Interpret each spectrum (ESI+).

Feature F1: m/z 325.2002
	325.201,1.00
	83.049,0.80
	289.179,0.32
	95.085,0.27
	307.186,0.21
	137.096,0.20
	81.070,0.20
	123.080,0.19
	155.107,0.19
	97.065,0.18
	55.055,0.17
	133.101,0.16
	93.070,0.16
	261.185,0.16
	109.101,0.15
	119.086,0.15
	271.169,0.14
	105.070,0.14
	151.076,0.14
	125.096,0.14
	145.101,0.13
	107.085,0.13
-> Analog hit: FA 18:2;O3 | [M+H-H2O]+ | delta +13.9793 | +O -H2. That gives C18H29O5+. The formula is firmer than the structure. RT = 263 s.
Fragment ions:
- 55.055: C4H7+
- 81.070: C6H9+
- 83.049: C5H7O+
- 93.070: C7H9+
- 95.085: C7H11+
- 97.065: C6H9O+
- 105.070: C8H9+
- 107.085: C8H11+
- 109.101: C8H13+
- 119.086: C9H11+
- 123.080: C8H11O+
- 125.096: C8H13O+
- 133.101: C10H13+
- 137.096: C9H13O+
- 145.101: C11H13+
- 151.076: C9H11O2+
- 271.169: C18H23O2+
- 289.179: C18H25O3+
- 325.201: C18H29O5+ precursor

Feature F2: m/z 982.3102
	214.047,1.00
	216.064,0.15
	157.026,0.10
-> Unassigned. RT = 257 s

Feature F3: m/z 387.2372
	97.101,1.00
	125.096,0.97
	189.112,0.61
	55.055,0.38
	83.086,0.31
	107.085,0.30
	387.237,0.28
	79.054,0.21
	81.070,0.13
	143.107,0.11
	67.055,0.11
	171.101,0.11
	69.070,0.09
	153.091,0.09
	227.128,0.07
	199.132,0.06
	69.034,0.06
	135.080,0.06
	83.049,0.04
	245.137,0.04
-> Composition C20H35O7+; not identified further. Estimated probability 1.00. RT = 265 s.
Fragment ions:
- 55.055: C4H7+
- 67.055: C5H7+
- 69.034: C4H5O+
- 69.070: C5H9+
- 79.054: C6H7+
- 81.070: C6H9+
- 83.049: C5H7O+
- 83.086: C6H11+
- 97.101: C7H13+
- 107.085: C8H11+
- 125.096: C8H13O+
- 135.080: C9H11O+
- 143.107: C8H15O2+
- 153.091: C9H13O2+
- 171.101: C9H15O3+
- 189.112: C9H17O4+
- 199.132: C11H19O3+
- 227.128: C12H19O4+
- 245.137: C12H21O5+
- 387.237: C20H35O7+ precursor

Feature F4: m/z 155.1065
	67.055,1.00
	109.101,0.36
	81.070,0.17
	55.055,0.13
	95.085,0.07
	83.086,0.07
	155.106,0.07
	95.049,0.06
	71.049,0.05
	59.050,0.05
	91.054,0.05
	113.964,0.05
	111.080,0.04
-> Composition C9H15O2+; not identified further. Estimated probability 1.00. RT = 266 s.
Fragment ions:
- 55.055: C4H7+
- 59.050: C3H7O+
- 67.055: C5H7+
- 71.049: C4H7O+
- 81.070: C6H9+
- 83.086: C6H11+
- 91.054: C7H7+
- 95.049: C6H7O+
- 95.085: C7H11+
- 109.101: C8H13+
- 111.080: C7H11O+
- 155.106: C9H15O2+ precursor

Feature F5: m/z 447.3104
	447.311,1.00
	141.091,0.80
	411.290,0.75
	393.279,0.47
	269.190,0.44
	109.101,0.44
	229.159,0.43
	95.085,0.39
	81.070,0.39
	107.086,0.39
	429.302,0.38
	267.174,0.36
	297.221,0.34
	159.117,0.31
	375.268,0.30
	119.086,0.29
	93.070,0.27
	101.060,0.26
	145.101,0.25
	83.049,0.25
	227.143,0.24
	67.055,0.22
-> Composition C27H43O5+; not identified further. Estimated probability 1.00. RT = 268 s.
Fragment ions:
- 67.055: C5H7+
- 81.070: C6H9+
- 83.049: C5H7O+
- 93.070: C7H9+
- 95.085: C7H11+
- 101.060: C5H9O2+
- 107.086: C8H11+
- 109.101: C8H13+
- 119.086: C9H11+
- 141.091: C8H13O2+
- 145.101: C11H13+
- 159.117: C12H15+
- 227.143: C16H19O+
- 229.159: C16H21O+
- 269.190: C19H25O+
- 297.221: C21H29O+
- 375.268: C27H35O+
- 393.279: C27H37O2+
- 411.290: C27H39O3+
- 447.311: C27H43O5+ precursor

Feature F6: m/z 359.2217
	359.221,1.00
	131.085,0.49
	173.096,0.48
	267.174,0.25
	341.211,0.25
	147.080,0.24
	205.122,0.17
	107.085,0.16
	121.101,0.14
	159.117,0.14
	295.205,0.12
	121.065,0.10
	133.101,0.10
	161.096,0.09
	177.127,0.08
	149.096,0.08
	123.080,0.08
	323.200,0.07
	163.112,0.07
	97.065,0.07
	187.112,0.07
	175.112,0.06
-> Composition C22H31O4+; not identified further. Estimated probability 1.00. RT = 261 s.
Fragment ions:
- 97.065: C6H9O+
- 107.085: C8H11+
- 121.065: C8H9O+
- 123.080: C8H11O+
- 131.085: C10H11+
- 133.101: C10H13+
- 147.080: C10H11O+
- 149.096: C10H13O+
- 159.117: C12H15+
- 161.096: C11H13O+
- 163.112: C11H15O+
- 173.096: C12H13O+
- 175.112: C12H15O+
- 177.127: C12H17O+
- 187.112: C13H15O+
- 205.122: C13H17O2+
- 267.174: C19H23O+
- 295.205: C21H27O+
- 323.200: C22H27O2+
- 341.211: C22H29O3+
- 359.221: C22H31O4+ precursor

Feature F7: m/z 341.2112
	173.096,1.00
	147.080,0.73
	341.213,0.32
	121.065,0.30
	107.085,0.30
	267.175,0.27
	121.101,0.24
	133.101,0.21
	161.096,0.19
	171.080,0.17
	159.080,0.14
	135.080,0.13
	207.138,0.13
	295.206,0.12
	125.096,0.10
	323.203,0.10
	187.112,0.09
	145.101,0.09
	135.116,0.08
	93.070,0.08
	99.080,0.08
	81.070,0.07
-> Composition C22H29O3+; not identified further. Estimated probability 1.00. Possibly an in-source product of F6. RT = 262 s.
Fragment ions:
- 81.070: C6H9+
- 93.070: C7H9+
- 99.080: C6H11O+
- 107.085: C8H11+
- 121.065: C8H9O+
- 125.096: C8H13O+
- 133.101: C10H13+
- 135.080: C9H11O+
- 135.116: C10H15+
- 145.101: C11H13+
- 147.080: C10H11O+
- 159.080: C11H11O+
- 161.096: C11H13O+
- 171.080: C12H11O+
- 173.096: C12H13O+
- 187.112: C13H15O+
- 207.138: C13H19O2+
- 267.175: C19H23O+
- 295.206: C21H27O+
- 341.213: C22H29O3+ precursor

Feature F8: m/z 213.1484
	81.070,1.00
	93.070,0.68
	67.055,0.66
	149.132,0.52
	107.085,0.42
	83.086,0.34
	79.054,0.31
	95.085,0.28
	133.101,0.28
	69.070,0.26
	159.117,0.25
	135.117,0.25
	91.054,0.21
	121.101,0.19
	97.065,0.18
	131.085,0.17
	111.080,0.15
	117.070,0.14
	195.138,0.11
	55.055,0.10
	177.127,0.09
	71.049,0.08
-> Composition C12H21O3+; not identified further. Estimated probability 1.00. RT = 267 s.
Fragment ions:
- 55.055: C4H7+
- 67.055: C5H7+
- 69.070: C5H9+
- 71.049: C4H7O+
- 79.054: C6H7+
- 81.070: C6H9+
- 83.086: C6H11+
- 91.054: C7H7+
- 93.070: C7H9+
- 95.085: C7H11+
- 97.065: C6H9O+
- 107.085: C8H11+
- 111.080: C7H11O+
- 117.070: C9H9+
- 131.085: C10H11+
- 133.101: C10H13+
- 135.117: C10H15+
- 149.132: C11H17+
- 159.117: C12H15+
- 177.127: C12H17O+
- 195.138: C12H19O2+

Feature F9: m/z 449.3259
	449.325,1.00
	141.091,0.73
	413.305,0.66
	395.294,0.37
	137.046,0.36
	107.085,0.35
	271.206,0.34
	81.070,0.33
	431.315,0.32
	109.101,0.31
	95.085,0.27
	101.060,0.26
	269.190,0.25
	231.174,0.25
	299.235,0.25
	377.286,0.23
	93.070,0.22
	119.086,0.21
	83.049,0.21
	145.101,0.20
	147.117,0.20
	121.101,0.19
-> Composition C27H45O5+; not identified further. Likely class: Steroids and steroid derivatives. Estimated probability 0.99. RT = 256 s.
Fragment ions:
- 81.070: C6H9+
- 83.049: C5H7O+
- 93.070: C7H9+
- 95.085: C7H11+
- 101.060: C5H9O2+
- 107.085: C8H11+
- 109.101: C8H13+
- 119.086: C9H11+
- 141.091: C8H13O2+
- 145.101: C11H13+
- 147.117: C11H15+
- 231.174: C16H23O+
- 271.206: C19H27O+
- 395.294: C27H39O2+
- 413.305: C27H41O3+
- 431.315: C27H43O4+
- 449.325: C27H45O5+ precursor

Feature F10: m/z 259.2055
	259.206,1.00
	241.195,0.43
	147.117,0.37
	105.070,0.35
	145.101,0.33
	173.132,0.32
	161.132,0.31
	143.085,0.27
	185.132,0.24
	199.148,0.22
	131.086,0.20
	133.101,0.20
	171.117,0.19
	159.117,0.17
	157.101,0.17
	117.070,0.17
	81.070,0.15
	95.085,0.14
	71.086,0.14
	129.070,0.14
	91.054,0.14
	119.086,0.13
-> Composition C18H27O+; not identified further. Estimated probability 1.00. RT = 266 s.
Fragment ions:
- 71.086: C5H11+
- 81.070: C6H9+
- 91.054: C7H7+
- 95.085: C7H11+
- 105.070: C8H9+
- 117.070: C9H9+
- 119.086: C9H11+
- 129.070: C10H9+
- 131.086: C10H11+
- 133.101: C10H13+
- 143.085: C11H11+
- 145.101: C11H13+
- 147.117: C11H15+
- 157.101: C12H13+
- 159.117: C12H15+
- 161.132: C12H17+
- 171.117: C13H15+
- 173.132: C13H17+
- 185.132: C14H17+
- 199.148: C15H19+
- 241.195: C18H25+
- 259.206: C18H27O+ precursor

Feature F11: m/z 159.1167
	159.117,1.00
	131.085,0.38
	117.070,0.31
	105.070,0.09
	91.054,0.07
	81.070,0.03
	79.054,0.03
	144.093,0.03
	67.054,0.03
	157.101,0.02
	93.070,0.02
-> Composition C12H15+; not identified further. Estimated probability 1.00. RT = 266 s.
Fragment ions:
- 67.054: C5H7+
- 79.054: C6H7+
- 81.070: C6H9+
- 91.054: C7H7+
- 93.070: C7H9+
- 105.070: C8H9+
- 117.070: C9H9+
- 131.085: C10H11+
- 159.117: C12H15+ precursor

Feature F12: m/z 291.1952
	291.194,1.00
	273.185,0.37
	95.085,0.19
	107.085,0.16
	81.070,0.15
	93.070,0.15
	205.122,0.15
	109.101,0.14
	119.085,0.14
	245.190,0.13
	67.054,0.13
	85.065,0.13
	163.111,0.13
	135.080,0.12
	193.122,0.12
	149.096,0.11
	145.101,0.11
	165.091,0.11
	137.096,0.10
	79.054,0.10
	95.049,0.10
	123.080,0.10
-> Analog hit: FA 18:4 | [M+H]+ | delta +13.9793 | +O -H2. That gives C18H26O3 ([M+H]+). The link is tentative. RT = 259 s.
Fragment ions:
- 67.054: C5H7+
- 79.054: C6H7+
- 81.070: C6H9+
- 85.065: C5H9O+
- 93.070: C7H9+
- 95.049: C6H7O+
- 95.085: C7H11+
- 107.085: C8H11+
- 109.101: C8H13+
- 119.085: C9H11+
- 123.080: C8H11O+
- 135.080: C9H11O+
- 137.096: C9H13O+
- 145.101: C11H13+
- 149.096: C10H13O+
- 163.111: C11H15O+
- 165.091: C10H13O2+
- 193.122: C12H17O2+
- 273.185: C18H25O2+
- 291.194: C18H27O3+ precursor

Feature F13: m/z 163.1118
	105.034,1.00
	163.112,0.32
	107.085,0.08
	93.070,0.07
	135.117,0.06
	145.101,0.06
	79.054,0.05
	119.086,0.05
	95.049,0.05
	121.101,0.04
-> Composition C11H15O+; not identified further. Estimated probability 1.00. RT = 270 s.
Fragment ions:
- 79.054: C6H7+
- 93.070: C7H9+
- 95.049: C6H7O+
- 105.034: C7H5O+
- 107.085: C8H11+
- 119.086: C9H11+
- 135.117: C10H15+
- 145.101: C11H13+
- 163.112: C11H15O+ precursor

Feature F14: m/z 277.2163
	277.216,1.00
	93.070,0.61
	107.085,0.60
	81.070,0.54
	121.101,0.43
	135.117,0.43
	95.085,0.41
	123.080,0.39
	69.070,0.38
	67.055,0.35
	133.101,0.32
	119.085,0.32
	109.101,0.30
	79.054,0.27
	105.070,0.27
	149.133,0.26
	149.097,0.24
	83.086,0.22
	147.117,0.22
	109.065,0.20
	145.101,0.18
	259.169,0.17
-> Composition C18H29O2+; not identified further. Estimated probability 1.00. RT = 256 s.
Fragment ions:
- 67.055: C5H7+
- 69.070: C5H9+
- 79.054: C6H7+
- 81.070: C6H9+
- 83.086: C6H11+
- 93.070: C7H9+
- 95.085: C7H11+
- 105.070: C8H9+
- 107.085: C8H11+
- 109.065: C7H9O+
- 109.101: C8H13+
- 119.085: C9H11+
- 123.080: C8H11O+
- 133.101: C10H13+
- 135.117: C10H15+
- 145.101: C11H13+
- 147.117: C11H15+
- 149.097: C10H13O+
- 149.133: C11H17+
- 277.216: C18H29O2+ precursor

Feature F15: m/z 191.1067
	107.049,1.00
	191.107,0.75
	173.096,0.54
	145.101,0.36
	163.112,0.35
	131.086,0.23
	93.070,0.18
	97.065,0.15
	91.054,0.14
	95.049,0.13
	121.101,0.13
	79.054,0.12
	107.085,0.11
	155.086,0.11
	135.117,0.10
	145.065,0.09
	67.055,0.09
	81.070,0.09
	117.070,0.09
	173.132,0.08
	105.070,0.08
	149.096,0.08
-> Composition C12H15O2+; not identified further. Estimated probability 1.00. RT = 270 s.
Fragment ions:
- 67.055: C5H7+
- 79.054: C6H7+
- 81.070: C6H9+
- 91.054: C7H7+
- 93.070: C7H9+
- 95.049: C6H7O+
- 97.065: C6H9O+
- 105.070: C8H9+
- 107.049: C7H7O+
- 107.085: C8H11+
- 117.070: C9H9+
- 131.086: C10H11+
- 135.117: C10H15+
- 145.065: C10H9O+
- 145.101: C11H13+
- 149.096: C10H13O+
- 155.086: C12H11+
- 163.112: C11H15O+
- 173.096: C12H13O+
- 191.107: C12H15O2+ precursor

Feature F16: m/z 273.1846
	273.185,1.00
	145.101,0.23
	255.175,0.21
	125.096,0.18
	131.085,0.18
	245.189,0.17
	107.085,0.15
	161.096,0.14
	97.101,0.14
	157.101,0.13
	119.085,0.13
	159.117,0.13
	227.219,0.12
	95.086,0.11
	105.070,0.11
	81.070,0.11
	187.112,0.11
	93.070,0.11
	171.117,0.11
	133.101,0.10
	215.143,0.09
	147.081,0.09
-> Composition C18H25O2+; not identified further. Estimated probability 1.00. May be an in-source fragment of F12. RT = 258 s.
Fragment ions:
- 81.070: C6H9+
- 93.070: C7H9+
- 95.086: C7H11+
- 97.101: C7H13+
- 105.070: C8H9+
- 107.085: C8H11+
- 119.085: C9H11+
- 125.096: C8H13O+
- 131.085: C10H11+
- 133.101: C10H13+
- 145.101: C11H13+
- 147.081: C10H11O+
- 157.101: C12H13+
- 159.117: C12H15+
- 161.096: C11H13O+
- 171.117: C13H15+
- 187.112: C13H15O+
- 215.143: C15H19O+
- 245.189: C17H25O+
- 255.175: C18H23O+
- 273.185: C18H25O2+ precursor

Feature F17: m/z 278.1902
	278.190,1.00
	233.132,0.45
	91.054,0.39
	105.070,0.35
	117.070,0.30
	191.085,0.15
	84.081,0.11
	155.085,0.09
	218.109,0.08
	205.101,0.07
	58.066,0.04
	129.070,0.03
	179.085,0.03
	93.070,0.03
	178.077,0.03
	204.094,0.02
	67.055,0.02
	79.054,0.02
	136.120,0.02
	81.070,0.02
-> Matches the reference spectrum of Amitriptyline. Formula C20H23N, ion [M+H]+, structure CN(C)CCC=C1c2ccccc2CCc2ccccc21. RT = 266 s.
Fragment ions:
- 58.066: C3H8N+ dimethyliminium
- 84.081: C5H10N+
- 91.054: C7H7+ benzyl/tropylium
- 105.070: C8H9+
- 117.070: C9H9+
- 129.070: C10H9+
- 155.085: C12H11+
- 179.085: C14H11+
- 191.085: C15H11+
- 205.101: C16H13+
- 218.109: C17H14+•
- 233.132: C18H17+
- 278.190: C20H24N+ precursor

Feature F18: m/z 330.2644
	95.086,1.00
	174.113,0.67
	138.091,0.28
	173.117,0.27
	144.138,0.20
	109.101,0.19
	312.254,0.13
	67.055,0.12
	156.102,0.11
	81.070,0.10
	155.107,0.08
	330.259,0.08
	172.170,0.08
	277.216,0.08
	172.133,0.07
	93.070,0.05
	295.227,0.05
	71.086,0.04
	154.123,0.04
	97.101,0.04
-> Ion C18H36NO4+; neutral C18H35NO4, RDBE 2; structure open. RT = 268 s.
Fragment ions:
- 67.055: C5H7+
- 71.086: C5H11+
- 81.070: C6H9+
- 93.070: C7H9+
- 95.086: C7H11+
- 97.101: C7H13+
- 109.101: C8H13+
- 138.091: C8H12NO+
- 144.138: C8H18NO+
- 154.123: C9H16NO+
- 155.107: C9H15O2+
- 156.102: C8H14NO2+
- 172.133: C9H18NO2+
- 172.170: C10H22NO+
- 173.117: C9H17O3+
- 174.113: C8H16NO3+
- 277.216: C18H29O2+
- 295.227: C18H31O3+
- 312.254: C18H34NO3+

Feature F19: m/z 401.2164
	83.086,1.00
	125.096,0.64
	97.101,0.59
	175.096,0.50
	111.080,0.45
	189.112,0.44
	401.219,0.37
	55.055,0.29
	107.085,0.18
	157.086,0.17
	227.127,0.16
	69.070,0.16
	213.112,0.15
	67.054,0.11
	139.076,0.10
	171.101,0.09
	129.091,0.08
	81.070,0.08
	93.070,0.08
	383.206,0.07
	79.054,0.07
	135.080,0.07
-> Tentative composition C20H33O8+. Estimated probability 0.70. RT = 261 s.
Fragment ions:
- 55.055: C4H7+
- 67.054: C5H7+
- 69.070: C5H9+
- 79.054: C6H7+
- 81.070: C6H9+
- 83.086: C6H11+
- 93.070: C7H9+
- 97.101: C7H13+
- 107.085: C8H11+
- 111.080: C7H11O+
- 125.096: C8H13O+
- 129.091: C7H13O2+
- 135.080: C9H11O+
- 139.076: C8H11O2+
- 157.086: C8H13O3+
- 171.101: C9H15O3+
- 175.096: C8H15O4+
- 189.112: C9H17O4+
- 213.112: C11H17O4+
- 227.127: C12H19O4+
- 383.206: C20H31O7+
- 401.219: C20H33O8+ precursor

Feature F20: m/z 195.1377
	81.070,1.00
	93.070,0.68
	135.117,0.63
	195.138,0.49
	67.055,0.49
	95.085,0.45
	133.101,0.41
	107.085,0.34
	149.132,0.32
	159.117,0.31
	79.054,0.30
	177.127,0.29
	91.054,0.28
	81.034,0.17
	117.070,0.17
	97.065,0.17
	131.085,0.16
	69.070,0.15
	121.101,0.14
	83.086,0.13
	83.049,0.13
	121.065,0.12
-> Composition C12H19O2+; not identified further. Estimated probability 1.00. RT = 263 s.
Fragment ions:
- 67.055: C5H7+
- 69.070: C5H9+
- 79.054: C6H7+
- 81.034: C5H5O+
- 81.070: C6H9+
- 83.049: C5H7O+
- 83.086: C6H11+
- 91.054: C7H7+
- 93.070: C7H9+
- 95.085: C7H11+
- 97.065: C6H9O+
- 107.085: C8H11+
- 117.070: C9H9+
- 121.065: C8H9O+
- 131.085: C10H11+
- 133.101: C10H13+
- 135.117: C10H15+
- 149.132: C11H17+
- 159.117: C12H15+
- 177.127: C12H17O+
- 195.138: C12H19O2+ precursor

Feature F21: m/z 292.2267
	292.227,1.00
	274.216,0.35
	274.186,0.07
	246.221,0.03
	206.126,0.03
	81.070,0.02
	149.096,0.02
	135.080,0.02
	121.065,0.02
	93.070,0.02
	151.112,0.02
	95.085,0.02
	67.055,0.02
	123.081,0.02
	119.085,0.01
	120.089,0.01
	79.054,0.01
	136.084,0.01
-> Ion C18H30NO2+, likely [M+H]+ of C18H29NO2; structure open. Estimated probability 0.76. RT = 256 s.
Fragment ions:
- 67.055: C5H7+
- 79.054: C6H7+
- 81.070: C6H9+
- 93.070: C7H9+
- 95.085: C7H11+
- 119.085: C9H11+
- 121.065: C8H9O+
- 123.081: C8H11O+
- 135.080: C9H11O+
- 149.096: C10H13O+
- 151.112: C10H15O+
- 246.221: C17H28N+
- 274.216: C18H28NO+
- 292.227: C18H30NO2+ precursor

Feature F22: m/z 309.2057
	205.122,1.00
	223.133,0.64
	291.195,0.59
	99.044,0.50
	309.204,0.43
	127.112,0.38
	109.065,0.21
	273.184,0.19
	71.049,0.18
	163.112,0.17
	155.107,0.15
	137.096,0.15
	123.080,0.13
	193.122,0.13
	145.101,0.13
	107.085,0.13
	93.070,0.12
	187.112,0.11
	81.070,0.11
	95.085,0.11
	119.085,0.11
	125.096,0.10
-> Composition C18H29O4+; not identified further. Estimated probability 0.99. RT = 255 s.
Fragment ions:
- 71.049: C4H7O+
- 81.070: C6H9+
- 93.070: C7H9+
- 95.085: C7H11+
- 99.044: C5H7O2+
- 107.085: C8H11+
- 109.065: C7H9O+
- 119.085: C9H11+
- 123.080: C8H11O+
- 125.096: C8H13O+
- 127.112: C8H15O+
- 137.096: C9H13O+
- 145.101: C11H13+
- 155.107: C9H15O2+
- 163.112: C11H15O+
- 193.122: C12H17O2+
- 205.122: C13H17O2+
- 223.133: C13H19O3+
- 273.184: C18H25O2+
- 291.195: C18H27O3+
- 309.204: C18H29O4+ precursor

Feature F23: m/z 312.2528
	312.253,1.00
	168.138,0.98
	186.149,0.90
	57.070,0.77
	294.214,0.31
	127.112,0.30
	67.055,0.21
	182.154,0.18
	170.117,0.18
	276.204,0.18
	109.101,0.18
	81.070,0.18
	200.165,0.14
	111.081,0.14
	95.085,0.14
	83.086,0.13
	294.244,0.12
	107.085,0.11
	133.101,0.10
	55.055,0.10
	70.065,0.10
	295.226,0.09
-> Composition C18H34NO3+; not identified further. Estimated probability 0.97. RT = 258 s.
Fragment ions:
- 55.055: C4H7+
- 57.070: C4H9+
- 67.055: C5H7+
- 70.065: C4H8N+
- 81.070: C6H9+
- 83.086: C6H11+
- 95.085: C7H11+
- 107.085: C8H11+
- 109.101: C8H13+
- 111.081: C7H11O+
- 127.112: C8H15O+
- 133.101: C10H13+
- 168.138: C10H18NO+
- 170.117: C9H16NO2+
- 182.154: C11H20NO+
- 186.149: C10H20NO2+
- 200.165: C11H22NO2+
- 294.244: C18H32NO2+
- 295.226: C18H31O3+
- 312.253: C18H34NO3+ precursor

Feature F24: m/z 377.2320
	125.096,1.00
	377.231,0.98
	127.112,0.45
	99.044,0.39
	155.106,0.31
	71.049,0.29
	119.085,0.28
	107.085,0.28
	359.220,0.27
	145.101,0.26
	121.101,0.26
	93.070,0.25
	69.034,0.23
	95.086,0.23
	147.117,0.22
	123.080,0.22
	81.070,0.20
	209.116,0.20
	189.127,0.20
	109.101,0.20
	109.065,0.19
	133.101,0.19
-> Tentative composition C22H33O5+. Estimated probability 0.84. RT = 259 s.
Fragment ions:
- 69.034: C4H5O+
- 71.049: C4H7O+
- 81.070: C6H9+
- 93.070: C7H9+
- 95.086: C7H11+
- 99.044: C5H7O2+
- 107.085: C8H11+
- 109.065: C7H9O+
- 109.101: C8H13+
- 119.085: C9H11+
- 123.080: C8H11O+
- 125.096: C8H13O+
- 127.112: C8H15O+
- 133.101: C10H13+
- 145.101: C11H13+
- 147.117: C11H15+
- 155.106: C9H15O2+
- 189.127: C13H17O+
- 359.220: C22H31O4+
- 377.231: C22H33O5+ precursor

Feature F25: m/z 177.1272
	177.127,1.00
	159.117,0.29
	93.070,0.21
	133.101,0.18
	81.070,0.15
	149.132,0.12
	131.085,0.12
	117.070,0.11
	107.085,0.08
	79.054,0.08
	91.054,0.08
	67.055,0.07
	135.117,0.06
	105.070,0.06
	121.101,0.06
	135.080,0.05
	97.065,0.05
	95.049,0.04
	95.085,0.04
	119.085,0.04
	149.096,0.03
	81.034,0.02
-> Composition C12H17O+; not identified further. Estimated probability 1.00. RT = 265 s.
Fragment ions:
- 67.055: C5H7+
- 79.054: C6H7+
- 81.034: C5H5O+
- 81.070: C6H9+
- 91.054: C7H7+
- 93.070: C7H9+
- 95.049: C6H7O+
- 95.085: C7H11+
- 97.065: C6H9O+
- 105.070: C8H9+
- 107.085: C8H11+
- 117.070: C9H9+
- 119.085: C9H11+
- 131.085: C10H11+
- 133.101: C10H13+
- 135.080: C9H11O+
- 135.117: C10H15+
- 149.096: C10H13O+
- 149.132: C11H17+
- 159.117: C12H15+
- 177.127: C12H17O+ precursor

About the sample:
Source given for the study: environmental samples
MS platform: Q Exactive
Sample: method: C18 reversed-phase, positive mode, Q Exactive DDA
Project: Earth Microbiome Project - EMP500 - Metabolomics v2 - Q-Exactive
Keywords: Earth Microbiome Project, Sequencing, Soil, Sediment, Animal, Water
